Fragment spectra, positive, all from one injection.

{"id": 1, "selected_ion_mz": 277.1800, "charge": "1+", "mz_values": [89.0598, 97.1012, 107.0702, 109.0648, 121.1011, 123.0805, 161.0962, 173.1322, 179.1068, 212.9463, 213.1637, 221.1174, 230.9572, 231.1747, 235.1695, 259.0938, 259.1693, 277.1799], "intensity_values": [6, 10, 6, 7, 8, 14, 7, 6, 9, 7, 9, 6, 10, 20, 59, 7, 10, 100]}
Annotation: Ion formula C17H25O3+; adduct and structure open. Eluted at 481 s.
Peak assignments: m/z 277.1799 C17H25O3+ precursor; m/z 259.1693 C17H23O2+ (loss of H2O); m/z 235.1695 C15H23O2+ (loss of C2H2O); m/z 231.1747 C16H23O+ (loss of CH2O2); m/z 221.1174 C13H17O3+ (loss of C4H8); m/z 213.1637 C16H21+ (loss of CH2O2 + H2O); m/z 179.1068 C11H15O2+ (loss of C6H10O); m/z 173.1322 C13H17+; m/z 161.0962 C11H13O+; m/z 123.0805 C8H11O+; m/z 121.1011 C9H13+; m/z 109.0648 C7H9O+; m/z 107.0702 C4H11O3+; m/z 97.1012 C7H13+

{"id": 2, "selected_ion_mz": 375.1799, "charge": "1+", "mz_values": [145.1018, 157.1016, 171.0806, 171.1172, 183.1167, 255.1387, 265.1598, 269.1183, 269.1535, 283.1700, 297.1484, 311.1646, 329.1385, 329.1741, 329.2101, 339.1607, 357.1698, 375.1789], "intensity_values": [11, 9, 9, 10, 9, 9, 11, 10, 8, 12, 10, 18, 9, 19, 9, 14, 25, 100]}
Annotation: C21H27O6+; most likely C21H26O6 as [M+H]+. No structure assigned. Eluted at 455 s.
Peak assignments: m/z 375.1789 C21H27O6+ precursor; m/z 357.1698 C21H25O5+ (loss of H2O); m/z 329.1741 C20H25O4+ (loss of CH2O2); m/z 329.1385 C19H21O5+ (loss of C2H6O); m/z 311.1646 C20H23O3+ (loss of CH2O2 + H2O); m/z 297.1484 C19H21O3+ (loss of C2H6O3); m/z 283.1700 C19H23O2+ (loss of C2H4O4); m/z 269.1535 C18H21O2+; m/z 269.1183 C17H17O3+; m/z 265.1598 C19H21O+; m/z 255.1387 C17H19O2+; m/z 183.1167 C14H15+; m/z 171.1172 C13H15+; m/z 171.0806 C12H11O+; m/z 157.1016 C12H13+; m/z 145.1018 C11H13+

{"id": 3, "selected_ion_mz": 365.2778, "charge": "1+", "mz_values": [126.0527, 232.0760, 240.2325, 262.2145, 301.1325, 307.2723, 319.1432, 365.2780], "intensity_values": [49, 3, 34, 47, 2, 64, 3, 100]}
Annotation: [M+Na]+ of C19H38N2O3: Lauramidopropyl betaine, CCCCCCCCCCCC(=O)NCCC[N+](C)(C)CC(=O)[O-], or an isomer much like it. Likely class: Carboxylic acids and derivatives. Eluted at 519 s.
Ranked candidates for C19H38N2O3 [M+Na]+: Lauramidopropyl betaine, CCCCCCCCCCCC(=O)NCCC[N+](C)(C)CC(=O)[O-] (0.94); something else (0.06)
Peak assignments: m/z 365.2780 C19H38N2NaO3+ precursor; m/z 307.2723 C17H36N2NaO+ (loss of C2H2O2); m/z 262.2145 C15H29NNaO+; m/z 240.2325 C15H30NO+; m/z 126.0527 C4H9NNaO2+

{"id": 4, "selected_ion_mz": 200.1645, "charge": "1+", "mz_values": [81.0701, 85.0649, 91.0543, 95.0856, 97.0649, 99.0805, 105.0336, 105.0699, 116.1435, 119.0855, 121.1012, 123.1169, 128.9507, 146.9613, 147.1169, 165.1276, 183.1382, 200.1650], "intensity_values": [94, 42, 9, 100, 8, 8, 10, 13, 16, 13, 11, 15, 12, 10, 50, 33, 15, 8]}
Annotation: Ion formula C11H22NO2+; adduct and structure open. Eluted at 461 s.
Peak assignments: m/z 200.1650 C11H22NO2+ precursor; m/z 183.1382 C11H19O2+ (loss of NH3); m/z 165.1276 C11H17O+ (loss of H2O + NH3); m/z 147.1169 C11H15+ (loss of 2 H2O + NH3); m/z 123.1169 C9H15+ (loss of C2H7NO2); m/z 121.1012 C9H13+ (loss of C2H9NO2); m/z 119.0855 C9H11+ (loss of C2H11NO2); m/z 116.1435 C7H18N+ (loss of C4H4O2); m/z 105.0699 C8H9+ (loss of C3H13NO2); m/z 99.0805 C6H11O+; m/z 97.0649 C6H9O+; m/z 95.0856 C7H11+; m/z 91.0543 C7H7+; m/z 85.0649 C5H9O+; m/z 81.0701 C6H9+

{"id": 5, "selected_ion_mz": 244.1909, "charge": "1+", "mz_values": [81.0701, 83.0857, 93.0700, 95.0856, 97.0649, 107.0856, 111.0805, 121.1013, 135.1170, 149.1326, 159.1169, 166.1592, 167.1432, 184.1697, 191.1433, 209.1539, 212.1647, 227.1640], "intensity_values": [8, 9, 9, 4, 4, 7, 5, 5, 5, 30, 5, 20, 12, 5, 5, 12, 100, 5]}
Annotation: Ion formula C13H26NO3+; adduct and structure open. Likely class: Fatty Acyls. Eluted at 498 s.
Peak assignments: m/z 227.1640 C13H23O3+ (loss of NH3); m/z 212.1647 C12H22NO2+ (loss of CH4O); m/z 209.1539 C13H21O2+ (loss of H2O + NH3); m/z 191.1433 C13H19O+ (loss of 2 H2O + NH3); m/z 184.1697 C11H22NO+ (loss of C2H4O2); m/z 167.1432 C11H19O+ (loss of C2H7NO2); m/z 166.1592 C11H20N+ (loss of C2H6O3); m/z 159.1169 C12H15+ (loss of CH11NO3); m/z 149.1326 C11H17+ (loss of C2H9NO3); m/z 135.1170 C10H15+; m/z 121.1013 C9H13+; m/z 111.0805 C7H11O+; m/z 107.0856 C8H11+; m/z 97.0649 C6H9O+; m/z 95.0856 C7H11+; m/z 93.0700 C7H9+; m/z 83.0857 C6H11+; m/z 81.0701 C6H9+

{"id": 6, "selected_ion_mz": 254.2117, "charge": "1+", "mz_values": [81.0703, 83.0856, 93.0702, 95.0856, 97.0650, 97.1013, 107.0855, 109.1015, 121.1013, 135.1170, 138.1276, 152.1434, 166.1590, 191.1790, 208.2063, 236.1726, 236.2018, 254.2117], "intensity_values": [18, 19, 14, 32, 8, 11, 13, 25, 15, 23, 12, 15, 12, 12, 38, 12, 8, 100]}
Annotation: Ion formula C15H28NO2+; adduct and structure open. Eluted at 534 s.
Peak assignments: m/z 254.2117 C15H28NO2+ precursor; m/z 236.2018 C15H26NO+ (loss of H2O); m/z 208.2063 C14H26N+ (loss of CH2O2); m/z 191.1790 C14H23+ (loss of CH5NO2); m/z 166.1590 C11H20N+ (loss of C4H8O2); m/z 152.1434 C10H18N+; m/z 138.1276 C9H16N+; m/z 135.1170 C10H15+; m/z 121.1013 C9H13+; m/z 109.1015 C8H13+; m/z 107.0855 C8H11+; m/z 97.1013 C7H13+; m/z 97.0650 C6H9O+; m/z 95.0856 C7H11+; m/z 93.0702 C7H9+; m/z 83.0856 C6H11+; m/z 81.0703 C6H9+

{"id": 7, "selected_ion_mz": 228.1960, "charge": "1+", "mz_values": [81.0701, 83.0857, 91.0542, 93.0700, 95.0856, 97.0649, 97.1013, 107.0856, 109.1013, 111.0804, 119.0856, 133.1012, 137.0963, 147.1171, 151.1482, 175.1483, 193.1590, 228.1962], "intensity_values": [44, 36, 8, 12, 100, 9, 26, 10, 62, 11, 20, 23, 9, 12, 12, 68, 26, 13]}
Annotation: Ion formula C13H26NO2+; adduct and structure open. Likely class: Fatty Acyls. Eluted at 488 s.
Peak assignments: m/z 228.1962 C13H26NO2+ precursor; m/z 193.1590 C13H21O+ (loss of H2O + NH3); m/z 175.1483 C13H19+ (loss of 2 H2O + NH3); m/z 151.1482 C11H19+ (loss of C2H7NO2); m/z 147.1171 C11H15+ (loss of C2H11NO2); m/z 133.1012 C10H13+ (loss of C3H13NO2); m/z 119.0856 C9H11+; m/z 111.0804 C7H11O+; m/z 109.1013 C8H13+; m/z 107.0856 C8H11+; m/z 97.1013 C7H13+; m/z 97.0649 C6H9O+; m/z 95.0856 C7H11+; m/z 93.0700 C7H9+; m/z 91.0542 C7H7+; m/z 83.0857 C6H11+; m/z 81.0701 C6H9+

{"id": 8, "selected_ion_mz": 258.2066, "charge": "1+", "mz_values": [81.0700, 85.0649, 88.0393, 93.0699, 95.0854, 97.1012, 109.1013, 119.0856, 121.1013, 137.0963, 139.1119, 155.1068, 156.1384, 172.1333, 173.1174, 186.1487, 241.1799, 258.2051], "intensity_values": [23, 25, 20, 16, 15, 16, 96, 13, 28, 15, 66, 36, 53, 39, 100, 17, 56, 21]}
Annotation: Ion formula C14H28NO3+; adduct and structure open. Eluted at 462 s.
Peak assignments: m/z 258.2051 C14H28NO3+ precursor; m/z 241.1799 C14H25O3+ (loss of NH3); m/z 186.1487 C10H20NO2+ (loss of C4H8O); m/z 173.1174 C9H17O3+ (loss of C5H11N); m/z 172.1333 C9H18NO2+ (loss of C5H10O); m/z 156.1384 C9H18NO+; m/z 155.1068 C9H15O2+; m/z 139.1119 C9H15O+; m/z 137.0963 C9H13O+; m/z 121.1013 C9H13+; m/z 119.0856 C9H11+; m/z 109.1013 C8H13+; m/z 97.1012 C7H13+; m/z 95.0854 C7H11+; m/z 93.0699 C7H9+; m/z 85.0649 C5H9O+; m/z 81.0700 C6H9+

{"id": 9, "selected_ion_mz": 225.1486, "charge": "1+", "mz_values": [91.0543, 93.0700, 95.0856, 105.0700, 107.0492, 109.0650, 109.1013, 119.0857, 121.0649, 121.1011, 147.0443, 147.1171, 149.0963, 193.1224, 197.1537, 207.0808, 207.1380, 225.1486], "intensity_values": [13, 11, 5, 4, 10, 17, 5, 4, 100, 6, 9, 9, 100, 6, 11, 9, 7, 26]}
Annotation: Ion formula C13H21O3+; adduct and structure open. Eluted at 505 s.
Peak assignments: m/z 225.1486 C13H21O3+ precursor; m/z 207.1380 C13H19O2+ (loss of H2O); m/z 197.1537 C12H21O2+ (loss of CO); m/z 193.1224 C12H17O2+ (loss of CH4O); m/z 149.0963 C10H13O+ (loss of C3H8O2); m/z 147.1171 C11H15+ (loss of C2H6O3); m/z 121.1011 C9H13+; m/z 121.0649 C8H9O+; m/z 119.0857 C9H11+; m/z 109.1013 C8H13+; m/z 109.0650 C7H9O+; m/z 107.0492 C7H7O+; m/z 105.0700 C8H9+; m/z 95.0856 C7H11+; m/z 93.0700 C7H9+; m/z 91.0543 C7H7+

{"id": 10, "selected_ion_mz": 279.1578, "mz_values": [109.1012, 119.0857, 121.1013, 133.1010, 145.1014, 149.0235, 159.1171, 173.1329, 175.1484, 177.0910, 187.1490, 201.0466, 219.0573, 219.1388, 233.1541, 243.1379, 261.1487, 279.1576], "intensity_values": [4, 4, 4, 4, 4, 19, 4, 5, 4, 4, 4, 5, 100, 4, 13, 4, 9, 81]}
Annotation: Not annotated. Eluted at 474 s.

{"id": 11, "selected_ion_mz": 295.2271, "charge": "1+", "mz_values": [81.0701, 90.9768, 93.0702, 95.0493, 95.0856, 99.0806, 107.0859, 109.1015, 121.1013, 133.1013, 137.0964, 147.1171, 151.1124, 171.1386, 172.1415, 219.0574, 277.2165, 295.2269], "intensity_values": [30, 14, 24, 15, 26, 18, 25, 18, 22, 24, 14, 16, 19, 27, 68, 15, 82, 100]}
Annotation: Ion formula C18H31O3+; adduct and structure open. Eluted at 522 s.
Peak assignments: m/z 295.2269 C18H31O3+ precursor; m/z 277.2165 C18H29O2+ (loss of H2O); m/z 171.1386 C10H19O2+; m/z 151.1124 C10H15O+; m/z 147.1171 C11H15+; m/z 137.0964 C9H13O+; m/z 133.1013 C10H13+; m/z 121.1013 C9H13+; m/z 109.1015 C8H13+; m/z 107.0859 C8H11+; m/z 99.0806 C6H11O+; m/z 95.0856 C7H11+; m/z 95.0493 C6H7O+; m/z 93.0702 C7H9+; m/z 81.0701 C6H9+

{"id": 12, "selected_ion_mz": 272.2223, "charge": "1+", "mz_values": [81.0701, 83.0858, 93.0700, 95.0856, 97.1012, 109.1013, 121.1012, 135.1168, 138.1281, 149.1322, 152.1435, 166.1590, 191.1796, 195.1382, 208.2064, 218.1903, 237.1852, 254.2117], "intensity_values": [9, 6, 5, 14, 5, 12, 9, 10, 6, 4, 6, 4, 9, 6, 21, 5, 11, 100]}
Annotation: C15H30NO3+; most likely C15H29NO3 as [M+H]+. No structure assigned. Eluted at 529 s.
Ranked candidates for C15H29NO3 [M+H]+: 15-amino-15-oxopentadecanoic acid, NC(=O)CCCCCCCCCCCCCC(=O)O (in silico) (0.16); something else (0.84)
Peak assignments: m/z 254.2117 C15H28NO2+ (loss of H2O); m/z 237.1852 C15H25O2+ (loss of H2O + NH3); m/z 218.1903 C15H24N+ (loss of 3 H2O); m/z 208.2064 C14H26N+ (loss of CH2O2 + H2O); m/z 195.1382 C12H19O2+ (loss of C3H11NO); m/z 191.1796 C14H23+ (loss of CH7NO3); m/z 166.1590 C11H20N+; m/z 152.1435 C10H18N+; m/z 149.1322 C11H17+; m/z 138.1281 C9H16N+; m/z 135.1168 C10H15+; m/z 121.1012 C9H13+; m/z 109.1013 C8H13+; m/z 97.1012 C7H13+; m/z 95.0856 C7H11+; m/z 93.0700 C7H9+; m/z 83.0858 C6H11+; m/z 81.0701 C6H9+

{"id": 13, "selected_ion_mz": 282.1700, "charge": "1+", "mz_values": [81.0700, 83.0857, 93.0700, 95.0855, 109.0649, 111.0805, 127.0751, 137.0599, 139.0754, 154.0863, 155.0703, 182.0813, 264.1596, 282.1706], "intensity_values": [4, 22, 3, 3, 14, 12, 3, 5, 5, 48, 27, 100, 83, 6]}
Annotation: C15H24NO4+; most likely C15H23NO4 as [M+H]+. No structure assigned. Eluted at 502 s.
Peak assignments: m/z 282.1706 C15H24NO4+ precursor; m/z 264.1596 C15H22NO3+ (loss of H2O); m/z 182.0813 C9H12NO3+; m/z 155.0703 C8H11O3+; m/z 154.0863 C8H12NO2+; m/z 139.0754 C8H11O2+; m/z 137.0599 C8H9O2+; m/z 111.0805 C7H11O+; m/z 109.0649 C7H9O+; m/z 83.0857 C6H11+; m/z 81.0700 C6H9+

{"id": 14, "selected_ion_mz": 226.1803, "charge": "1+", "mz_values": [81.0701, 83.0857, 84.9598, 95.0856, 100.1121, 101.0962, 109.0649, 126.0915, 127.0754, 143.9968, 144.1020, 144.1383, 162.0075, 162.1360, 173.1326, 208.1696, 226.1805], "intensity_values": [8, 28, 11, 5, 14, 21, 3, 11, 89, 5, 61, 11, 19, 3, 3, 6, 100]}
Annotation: Ion formula C13H24NO2+; adduct and structure open. Eluted at 468 s.
Peak assignments: m/z 226.1805 C13H24NO2+ precursor; m/z 208.1696 C13H22NO+ (loss of H2O); m/z 144.1383 C8H18NO+ (loss of C5H6O); m/z 144.1020 C7H14NO2+ (loss of C6H10); m/z 127.0754 C7H11O2+ (loss of C6H13N); m/z 126.0915 C7H12NO+; m/z 101.0962 C6H13O+; m/z 100.1121 C6H14N+; m/z 95.0856 C7H11+; m/z 83.0857 C6H11+; m/z 81.0701 C6H9+

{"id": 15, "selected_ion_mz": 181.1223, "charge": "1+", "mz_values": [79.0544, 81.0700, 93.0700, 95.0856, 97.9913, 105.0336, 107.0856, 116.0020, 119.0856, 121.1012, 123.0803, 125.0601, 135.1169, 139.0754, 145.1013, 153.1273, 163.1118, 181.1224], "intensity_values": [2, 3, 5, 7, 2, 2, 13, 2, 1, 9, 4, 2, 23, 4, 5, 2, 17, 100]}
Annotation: [M+H]+, C11H16O2, CC1(C)CCCC2(C)OC(=O)C=C12, Dihydroactinidiolide [level 2]. Compound class: Benzofurans. Eluted at 471 s.
Peak assignments: m/z 181.1224 C11H17O2+ precursor; m/z 163.1118 C11H15O+ (loss of H2O); m/z 153.1273 C10H17O+ (loss of CO); m/z 145.1013 C11H13+ (loss of 2 H2O); m/z 139.0754 C8H11O2+ (loss of C3H6); m/z 135.1169 C10H15+ (loss of CH2O2); m/z 125.0601 C7H9O2+ (loss of C4H8); m/z 123.0803 C8H11O+ (loss of C3H6O); m/z 121.1012 C9H13+ (loss of C2H4O2); m/z 119.0856 C9H11+ (loss of C2H6O2); m/z 107.0856 C8H11+ (loss of C3H6O2); m/z 95.0856 C7H11+ (loss of C4H6O2); m/z 93.0700 C7H9+ (loss of C4H8O2); m/z 81.0700 C6H9+; m/z 79.0544 C6H7+

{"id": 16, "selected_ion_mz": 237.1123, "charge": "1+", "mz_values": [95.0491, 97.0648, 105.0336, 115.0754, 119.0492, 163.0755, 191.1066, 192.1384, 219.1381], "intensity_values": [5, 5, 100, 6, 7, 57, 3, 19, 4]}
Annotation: Ion formula C13H17O4+; adduct and structure open. Likely class: Benzene and substituted derivatives. Eluted at 470 s.
Peak assignments: m/z 163.0755 C10H11O2+ (loss of C3H6O2); m/z 119.0492 C8H7O+; m/z 115.0754 C6H11O2+; m/z 105.0336 C7H5O+; m/z 97.0648 C6H9O+; m/z 95.0491 C6H7O+

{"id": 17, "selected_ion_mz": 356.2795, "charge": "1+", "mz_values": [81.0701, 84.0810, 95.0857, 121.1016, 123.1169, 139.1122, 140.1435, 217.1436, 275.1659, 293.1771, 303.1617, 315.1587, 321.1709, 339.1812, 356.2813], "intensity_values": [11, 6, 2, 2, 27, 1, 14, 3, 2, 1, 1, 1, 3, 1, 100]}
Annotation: C20H38NO4+; most likely C20H37NO4 as [M+H]+. No structure assigned. Likely class: Fatty Acyls. Eluted at 458 s.
Peak assignments: m/z 356.2813 C20H38NO4+ precursor; m/z 217.1436 C11H21O4+; m/z 140.1435 C9H18N+; m/z 139.1122 C9H15O+; m/z 123.1169 C9H15+; m/z 121.1016 C9H13+; m/z 95.0857 C7H11+; m/z 84.0810 C5H10N+; m/z 81.0701 C6H9+

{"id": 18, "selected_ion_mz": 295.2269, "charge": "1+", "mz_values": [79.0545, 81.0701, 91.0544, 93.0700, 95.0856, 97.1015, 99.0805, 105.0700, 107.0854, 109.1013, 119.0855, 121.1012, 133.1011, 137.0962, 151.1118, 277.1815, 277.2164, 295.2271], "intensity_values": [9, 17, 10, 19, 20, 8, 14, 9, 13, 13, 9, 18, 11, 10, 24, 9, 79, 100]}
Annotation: Ion formula C18H31O3+; adduct and structure open. Eluted at 491 s.
Peak assignments: m/z 295.2271 C18H31O3+ precursor; m/z 277.2164 C18H29O2+ (loss of H2O); m/z 151.1118 C10H15O+; m/z 137.0962 C9H13O+; m/z 133.1011 C10H13+; m/z 121.1012 C9H13+; m/z 119.0855 C9H11+; m/z 109.1013 C8H13+; m/z 107.0854 C8H11+; m/z 105.0700 C8H9+; m/z 99.0805 C6H11O+; m/z 97.1015 C7H13+; m/z 95.0856 C7H11+; m/z 93.0700 C7H9+; m/z 91.0544 C7H7+; m/z 81.0701 C6H9+; m/z 79.0545 C6H7+

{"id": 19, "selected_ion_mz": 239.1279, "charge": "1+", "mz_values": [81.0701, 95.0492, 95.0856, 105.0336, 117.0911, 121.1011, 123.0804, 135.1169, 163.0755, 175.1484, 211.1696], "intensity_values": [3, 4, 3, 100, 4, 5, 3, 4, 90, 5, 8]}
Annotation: C13H19O4+; most likely C13H18O4 as [M+H]+. No structure assigned. Likely class: Benzene and substituted derivatives. Eluted at 462 s.
Peak assignments: m/z 163.0755 C10H11O2+ (loss of C3H8O2); m/z 121.1011 C9H13+; m/z 105.0336 C7H5O+

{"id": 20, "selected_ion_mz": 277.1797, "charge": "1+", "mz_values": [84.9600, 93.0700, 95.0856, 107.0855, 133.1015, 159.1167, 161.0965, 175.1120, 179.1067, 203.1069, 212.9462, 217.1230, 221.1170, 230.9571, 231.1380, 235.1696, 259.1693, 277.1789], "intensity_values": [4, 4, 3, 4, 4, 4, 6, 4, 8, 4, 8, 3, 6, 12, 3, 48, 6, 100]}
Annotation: Ion formula C17H25O3+; adduct and structure open. Eluted at 529 s.
Peak assignments: m/z 277.1789 C17H25O3+ precursor; m/z 259.1693 C17H23O2+ (loss of H2O); m/z 235.1696 C15H23O2+ (loss of C2H2O); m/z 231.1380 C15H19O2+ (loss of C2H6O); m/z 221.1170 C13H17O3+ (loss of C4H8); m/z 217.1230 C14H17O2+ (loss of C3H8O); m/z 203.1069 C13H15O2+ (loss of C4H10O); m/z 179.1067 C11H15O2+ (loss of C6H10O); m/z 175.1120 C12H15O+; m/z 161.0965 C11H13O+; m/z 159.1167 C12H15+; m/z 133.1015 C10H13+; m/z 107.0855 C8H11+; m/z 95.0856 C7H11+; m/z 93.0700 C7H9+

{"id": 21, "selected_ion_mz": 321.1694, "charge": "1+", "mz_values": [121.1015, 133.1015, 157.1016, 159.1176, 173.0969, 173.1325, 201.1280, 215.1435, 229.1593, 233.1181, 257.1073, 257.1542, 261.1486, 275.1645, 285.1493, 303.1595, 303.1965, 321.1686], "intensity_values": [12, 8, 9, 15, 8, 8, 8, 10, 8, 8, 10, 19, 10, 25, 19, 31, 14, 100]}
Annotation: C18H25O5+; most likely C18H24O5 as [M+H]+. No structure assigned. Eluted at 451 s.
Peak assignments: m/z 321.1686 C18H25O5+ precursor; m/z 303.1595 C18H23O4+ (loss of H2O); m/z 285.1493 C18H21O3+ (loss of 2 H2O); m/z 275.1645 C17H23O3+ (loss of CH2O2); m/z 261.1486 C16H21O3+ (loss of C2H4O2); m/z 257.1542 C17H21O2+ (loss of CH2O2 + H2O); m/z 233.1181 C14H17O3+ (loss of C4H8O2); m/z 229.1593 C16H21O+ (loss of C2H4O4); m/z 215.1435 C15H19O+; m/z 201.1280 C14H17O+; m/z 173.1325 C13H17+; m/z 173.0969 C12H13O+; m/z 159.1176 C12H15+; m/z 157.1016 C12H13+; m/z 133.1015 C10H13+; m/z 121.1015 C9H13+

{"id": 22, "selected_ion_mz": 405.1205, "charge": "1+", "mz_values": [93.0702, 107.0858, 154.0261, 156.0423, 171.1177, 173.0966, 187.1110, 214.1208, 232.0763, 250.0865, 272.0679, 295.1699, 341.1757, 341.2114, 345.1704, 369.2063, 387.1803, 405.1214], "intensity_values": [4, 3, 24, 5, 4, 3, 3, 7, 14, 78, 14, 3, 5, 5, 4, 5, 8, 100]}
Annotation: Not annotated. Eluted at 472 s.

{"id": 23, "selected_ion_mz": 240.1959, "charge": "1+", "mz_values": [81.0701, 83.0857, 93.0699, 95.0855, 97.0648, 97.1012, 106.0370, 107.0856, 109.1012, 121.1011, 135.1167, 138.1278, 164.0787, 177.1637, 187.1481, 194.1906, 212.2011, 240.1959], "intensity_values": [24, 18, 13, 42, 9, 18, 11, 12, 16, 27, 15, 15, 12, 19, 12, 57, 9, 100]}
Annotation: Ion formula C14H26NO2+; adduct and structure open. Eluted at 487 s.
Ranked candidates: 14-amino-14-oxotetradecanoic acid, NC(=O)CCCCCCCCCCCCC(=O)O as [M+H-H2O]+ (in silico) (0.11); azacyclopentadecane-2,15-dione, O=C1CCCCCCCCCCCCC(=O)N1 as [M+H]+ (0.09); 13-cyanotridecanoic acid, N#CCCCCCCCCCCCCC(=O)O as [M+H]+ (0.05); something else (0.75)
Peak assignments: m/z 240.1959 C14H26NO2+ precursor; m/z 212.2011 C13H26NO+ (loss of CO); m/z 194.1906 C13H24N+ (loss of CH2O2); m/z 187.1481 C14H19+ (loss of 2 H2O + NH3); m/z 177.1637 C13H21+ (loss of CH5NO2); m/z 138.1278 C9H16N+; m/z 135.1167 C10H15+; m/z 121.1011 C9H13+; m/z 109.1012 C8H13+; m/z 107.0856 C8H11+; m/z 97.1012 C7H13+; m/z 97.0648 C6H9O+; m/z 95.0855 C7H11+; m/z 93.0699 C7H9+; m/z 83.0857 C6H11+; m/z 81.0701 C6H9+

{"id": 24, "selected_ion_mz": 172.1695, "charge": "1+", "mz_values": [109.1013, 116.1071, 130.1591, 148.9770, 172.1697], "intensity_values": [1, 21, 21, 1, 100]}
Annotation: C10H22NO+; most likely C10H21NO as [M+H]+. No structure assigned. Likely class: Carboxylic acids and derivatives. Eluted at 502 s.
Ranked candidates for C10H21NO [M+H]+: N,N-Dibutylacetamide, CCCCN(CCCC)C(C)=O (0.17); something else (0.83)
Peak assignments: m/z 172.1697 C10H22NO+ precursor; m/z 130.1591 C8H20N+ (loss of C2H2O); m/z 116.1071 C6H14NO+ (loss of C4H8); m/z 109.1013 C8H13+ (loss of C2H9NO)

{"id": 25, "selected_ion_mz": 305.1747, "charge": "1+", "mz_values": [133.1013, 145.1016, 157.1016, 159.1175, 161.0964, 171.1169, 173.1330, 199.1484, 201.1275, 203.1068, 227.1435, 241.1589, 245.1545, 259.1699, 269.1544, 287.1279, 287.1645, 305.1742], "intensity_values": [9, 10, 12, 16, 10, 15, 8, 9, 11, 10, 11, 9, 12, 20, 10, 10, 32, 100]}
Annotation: Ion formula C18H25O4+; adduct and structure open. Eluted at 455 s.
Peak assignments: m/z 305.1742 C18H25O4+ precursor; m/z 287.1645 C18H23O3+ (loss of H2O); m/z 269.1544 C18H21O2+ (loss of 2 H2O); m/z 259.1699 C17H23O2+ (loss of CH2O2); m/z 245.1545 C16H21O2+ (loss of C2H4O2); m/z 241.1589 C17H21O+ (loss of CH2O2 + H2O); m/z 227.1435 C16H19O+ (loss of C2H6O3); m/z 203.1068 C13H15O2+; m/z 201.1275 C14H17O+; m/z 199.1484 C15H19+; m/z 173.1330 C13H17+; m/z 171.1169 C13H15+; m/z 161.0964 C11H13O+; m/z 159.1175 C12H15+; m/z 157.1016 C12H13+; m/z 145.1016 C11H13+; m/z 133.1013 C10H13+

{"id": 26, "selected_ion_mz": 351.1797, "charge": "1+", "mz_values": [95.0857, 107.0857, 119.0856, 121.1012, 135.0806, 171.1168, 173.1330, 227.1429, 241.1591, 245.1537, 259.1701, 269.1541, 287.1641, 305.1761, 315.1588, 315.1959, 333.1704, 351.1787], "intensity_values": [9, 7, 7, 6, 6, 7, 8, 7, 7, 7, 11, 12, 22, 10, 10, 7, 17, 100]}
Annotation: C19H27O6+; most likely C19H26O6 as [M+H]+. No structure assigned. Eluted at 449 s.
Peak assignments: m/z 351.1787 C19H27O6+ precursor; m/z 333.1704 C19H25O5+ (loss of H2O); m/z 315.1588 C19H23O4+ (loss of 2 H2O); m/z 287.1641 C18H23O3+ (loss of CH2O2 + H2O); m/z 269.1541 C18H21O2+ (loss of CH6O4); m/z 259.1701 C17H23O2+ (loss of C2H4O4); m/z 245.1537 C16H21O2+; m/z 241.1591 C17H21O+; m/z 227.1429 C16H19O+; m/z 173.1330 C13H17+; m/z 171.1168 C13H15+; m/z 135.0806 C9H11O+; m/z 121.1012 C9H13+; m/z 119.0856 C9H11+; m/z 107.0857 C8H11+; m/z 95.0857 C7H11+

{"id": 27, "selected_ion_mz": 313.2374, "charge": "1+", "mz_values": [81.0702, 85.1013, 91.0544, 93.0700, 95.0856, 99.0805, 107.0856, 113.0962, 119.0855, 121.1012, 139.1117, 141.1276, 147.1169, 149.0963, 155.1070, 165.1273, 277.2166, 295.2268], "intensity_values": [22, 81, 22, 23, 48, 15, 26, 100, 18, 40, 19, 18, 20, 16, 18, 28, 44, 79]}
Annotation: Ion formula C18H33O4+; adduct and structure open. Eluted at 493 s.
Ranked candidates for C18H32O4 [M+H]+: 10,12-dioxooctadecanoic acid, CCCCCCC(=O)CC(=O)CCCCCCCCC(=O)O (0.13); something else (0.87)
Peak assignments: m/z 295.2268 C18H31O3+ (loss of H2O); m/z 277.2166 C18H29O2+ (loss of 2 H2O); m/z 165.1273 C11H17O+; m/z 155.1070 C9H15O2+; m/z 149.0963 C10H13O+; m/z 147.1169 C11H15+; m/z 141.1276 C9H17O+; m/z 139.1117 C9H15O+; m/z 121.1012 C9H13+; m/z 119.0855 C9H11+; m/z 113.0962 C7H13O+; m/z 107.0856 C8H11+; m/z 99.0805 C6H11O+; m/z 95.0856 C7H11+; m/z 93.0700 C7H9+; m/z 91.0544 C7H7+; m/z 85.1013 C6H13+; m/z 81.0702 C6H9+

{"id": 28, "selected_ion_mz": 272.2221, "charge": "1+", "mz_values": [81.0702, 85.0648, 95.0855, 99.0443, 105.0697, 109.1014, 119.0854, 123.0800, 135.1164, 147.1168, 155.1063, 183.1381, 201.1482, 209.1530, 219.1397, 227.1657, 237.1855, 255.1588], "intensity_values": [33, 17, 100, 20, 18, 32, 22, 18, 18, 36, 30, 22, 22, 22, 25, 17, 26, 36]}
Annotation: Ion formula C15H30NO3+; adduct and structure open. Eluted at 491 s.
Ranked candidates for C15H26O3 [M+NH4]+: 4-hydroxybut-2-enyl undec-10-enoate, C=CCCCCCCCCC(=O)OCC=CCO (0.19); something else (0.81)
Peak assignments: m/z 237.1855 C15H25O2+ (loss of H2O + NH3); m/z 209.1530 C13H21O2+ (loss of C2H9NO); m/z 201.1482 C11H21O3+ (loss of C4H9N); m/z 183.1381 C11H19O2+ (loss of C4H11NO); m/z 155.1063 C9H15O2+; m/z 147.1168 C11H15+; m/z 135.1164 C10H15+; m/z 123.0800 C8H11O+; m/z 119.0854 C9H11+; m/z 109.1014 C8H13+; m/z 105.0697 C8H9+; m/z 99.0443 C5H7O2+; m/z 95.0855 C7H11+; m/z 85.0648 C5H9O+; m/z 81.0702 C6H9+

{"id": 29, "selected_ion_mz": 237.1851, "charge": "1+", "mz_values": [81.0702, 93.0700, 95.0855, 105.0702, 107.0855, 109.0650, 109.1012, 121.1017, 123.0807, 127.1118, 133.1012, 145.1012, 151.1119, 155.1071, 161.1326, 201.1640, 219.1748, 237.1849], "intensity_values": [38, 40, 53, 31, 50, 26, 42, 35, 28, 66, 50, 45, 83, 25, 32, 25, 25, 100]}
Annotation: C15H25O2+; most likely C15H24O2 as [M+H]+. No structure assigned. Eluted at 530 s.
Peak assignments: m/z 237.1849 C15H25O2+ precursor; m/z 219.1748 C15H23O+ (loss of H2O); m/z 201.1640 C15H21+ (loss of 2 H2O); m/z 161.1326 C12H17+ (loss of C3H8O2); m/z 155.1071 C9H15O2+ (loss of C6H10); m/z 151.1119 C10H15O+ (loss of C5H10O); m/z 133.1012 C10H13+; m/z 127.1118 C8H15O+; m/z 123.0807 C8H11O+; m/z 121.1017 C9H13+; m/z 109.1012 C8H13+; m/z 109.0650 C7H9O+; m/z 107.0855 C8H11+; m/z 105.0702 C8H9+; m/z 95.0855 C7H11+; m/z 93.0700 C7H9+; m/z 81.0702 C6H9+

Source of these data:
Source given for the study: environmental samples
MS platform: Q Exactive
Material: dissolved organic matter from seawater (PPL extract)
Extract: solid phase extraction (PPL), methanol
Method: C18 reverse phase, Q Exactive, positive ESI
Project: Lab ETNP 2017 and 2018
MassIVE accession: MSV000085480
